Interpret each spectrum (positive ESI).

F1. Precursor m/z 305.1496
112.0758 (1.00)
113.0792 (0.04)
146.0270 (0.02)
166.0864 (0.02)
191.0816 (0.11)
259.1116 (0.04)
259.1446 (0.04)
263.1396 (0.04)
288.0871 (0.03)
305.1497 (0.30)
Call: Ion formula C16H21N2O4+; adduct and structure open. Class: Carboxylic acids and derivatives. (p = 0.98). Retention time: 162 s.

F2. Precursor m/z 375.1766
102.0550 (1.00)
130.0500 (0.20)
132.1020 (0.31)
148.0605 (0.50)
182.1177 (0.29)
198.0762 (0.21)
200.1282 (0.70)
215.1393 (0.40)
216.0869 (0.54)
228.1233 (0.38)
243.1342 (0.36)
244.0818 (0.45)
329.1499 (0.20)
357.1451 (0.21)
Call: Main product ions: 200.1282 C10H18NO3+, 102.0550 C4H8NO2+. Ion C16H27N2O8+, likely [M+H]+ of C16H26N2O8; structure open. (p = 0.99). Retention time: 162 s.

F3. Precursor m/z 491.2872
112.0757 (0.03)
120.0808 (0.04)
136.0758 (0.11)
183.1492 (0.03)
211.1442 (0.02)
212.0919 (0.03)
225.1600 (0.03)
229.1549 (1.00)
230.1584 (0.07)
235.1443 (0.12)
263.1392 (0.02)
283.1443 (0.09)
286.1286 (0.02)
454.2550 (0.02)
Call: Ion C25H39N4O6+, likely [M+H]+ of C25H38N4O6; structure open. Class: Carboxylic acids and derivatives. (p = 0.95). Retention time: 165 s.
Ranked candidates for C25H38N4O6 [M+H]+: tyrosyl-l-valyl-l-prolyl-l-leucine, CC(C)CC(NC(=O)C1CCCN1C(=O)C(NC(=O)C(N)Cc1ccc(O)cc1)C(C)C)C(=O)O 0.46; CCC(C)C(NC(=O)C1CCCN1C(=O)C(NC(=O)C(N)Cc1ccc(O)cc1)C(C)C)C(=O)O (in silico) 0.09; not listed 0.45

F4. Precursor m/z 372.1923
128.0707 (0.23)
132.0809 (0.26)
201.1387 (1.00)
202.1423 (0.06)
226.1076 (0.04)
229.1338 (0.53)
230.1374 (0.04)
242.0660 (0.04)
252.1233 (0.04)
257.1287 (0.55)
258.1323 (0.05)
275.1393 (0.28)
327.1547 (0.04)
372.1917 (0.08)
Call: Ion C20H26N3O4+, likely [M+H]+ of C20H25N3O4; structure open. Class: Carboxylic acids and derivatives. (p = 0.98). Retention time: 165 s.

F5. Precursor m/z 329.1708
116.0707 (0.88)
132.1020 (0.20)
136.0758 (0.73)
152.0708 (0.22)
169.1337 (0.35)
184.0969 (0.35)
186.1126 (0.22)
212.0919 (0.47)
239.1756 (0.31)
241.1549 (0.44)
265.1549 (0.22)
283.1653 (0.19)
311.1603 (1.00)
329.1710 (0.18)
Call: Ion C15H25N2O6+, likely [M+H]+ of C15H24N2O6; structure open. Class: Carboxylic acids and derivatives. (p = 0.97). Retention time: 166 s.

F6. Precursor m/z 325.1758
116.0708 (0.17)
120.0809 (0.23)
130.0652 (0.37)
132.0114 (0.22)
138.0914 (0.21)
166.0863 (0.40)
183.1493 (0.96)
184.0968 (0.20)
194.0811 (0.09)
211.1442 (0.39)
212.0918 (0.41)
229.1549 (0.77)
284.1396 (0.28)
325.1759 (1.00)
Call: Fragments: 229.1549 C11H21N2O3+, 212.0918 C10H14NO4+, 183.1493 C10H19N2O+, 166.0863 C9H12NO2+. Ion formula C16H25N2O5+; adduct and structure open. Possibly formed in the source. (p = 0.95). Retention time: 168 s.

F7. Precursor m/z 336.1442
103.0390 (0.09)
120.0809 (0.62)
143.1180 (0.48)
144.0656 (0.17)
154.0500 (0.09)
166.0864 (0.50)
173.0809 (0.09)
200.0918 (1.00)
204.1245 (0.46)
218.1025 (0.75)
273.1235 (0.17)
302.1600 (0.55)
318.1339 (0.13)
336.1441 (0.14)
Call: Ion formula C17H22NO6+; adduct and structure open. (p = 0.91). Retention time: 171 s.

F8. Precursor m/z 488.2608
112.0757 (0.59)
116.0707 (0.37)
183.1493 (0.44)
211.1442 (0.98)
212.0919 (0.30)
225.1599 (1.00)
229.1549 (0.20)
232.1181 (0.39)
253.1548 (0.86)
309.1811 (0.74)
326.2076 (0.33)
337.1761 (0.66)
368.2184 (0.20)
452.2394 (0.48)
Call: Peaks explained: 309.1811 C16H25N2O4+, 253.1548 C13H21N2O3+, 225.1599 C12H21N2O2+, 211.1442 C11H19N2O2+. Ion C22H38N3O9+, likely [M+H]+ of C22H37N3O9; structure open. Class: Carboxylic acids and derivatives. (p = 0.95). Retention time: 172 s.

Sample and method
Organism: Methylibium sp. YR605
Instrument: Q Exactive
Run details: medium: R2A; method: C18 reverse phase, positive mode, Q Exactive; material: culture supernatant; extract: methanol-water (1:1); strain: Methylibium sp. YR605
Project: Populus trees 153 microbial isolates
MassIVE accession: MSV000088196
